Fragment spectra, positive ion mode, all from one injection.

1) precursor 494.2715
33-100%:
239.127 [C13H19O4+]
8-33%:
163.073,240.130,117.091 [C6H13O2+]
0-8%:
105.040,164.071 [C9H10NO2+],261.102
Result: Likely formula C13H18O4 ([2M+NH4]+, ion C26H40NO8+). Likely class: Benzene and substituted derivatives. This ion alone may not settle the call. Retention 4.1 min.

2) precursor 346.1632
33-100%:
163.075 [C10H11O2+],149.059 [C9H9O2+]
8-33%:
164.080,119.048 [C8H7O+],150.064
0-8%:
105.038,329.128,120.054,329.154
Result: Likely formula C19H20O5 ([M+NH4]+, ion C19H24NO5+). Retention 5.8 min.
Chance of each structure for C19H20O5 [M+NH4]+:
  40% 2-(2-benzoyloxyethoxy)ethyl 4-methylbenzoate, Cc1ccc(C(=O)OCCOCCOC(=O)c2ccccc2)cc1
  60% not listed

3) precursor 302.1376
33-100%:
163.074 [C10H11O2+]
8-33%:
105.035 [C7H5O+],164.079
0-8%:
163.025,300.334,107.085 [C8H11+],97.879,106.038,91.060,121.064 [C8H9O+]
Result: Ion formula C17H20NO4+; adduct and structure open. This ion alone may not settle the call. Retention 5.9 min.

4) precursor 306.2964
33-100%:
107.070 [C4H11O3+],289.274 [C17H37O3+]
8-33%:
99.082 [C6H11O+],89.058,146.013,290.253,145.083,108.954
0-8%:
209.144
Result: Likely formula C17H36O3 ([M+NH4]+, ion C17H40NO3+). Retention 7.0 min.
Chance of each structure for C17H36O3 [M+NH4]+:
  44% 2-(2-tridecoxyethoxy)ethanol, CCCCCCCCCCCCCOCCOCCO
  3% 2-[2-(11-methyldodecoxy)ethoxy]ethanol, CC(C)CCCCCCCCCCOCCOCCO
  53% not listed

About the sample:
Sample origin: Homo sapiens
Instrument: maXis
Preparation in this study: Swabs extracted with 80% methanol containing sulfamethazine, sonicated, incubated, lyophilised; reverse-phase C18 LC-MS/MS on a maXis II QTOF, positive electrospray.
Treatment: decomposition of donor body outdoors
Clinical group: deceased
Method: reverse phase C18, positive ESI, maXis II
Extract: 80% methanol
Material: skin swab
Dataset: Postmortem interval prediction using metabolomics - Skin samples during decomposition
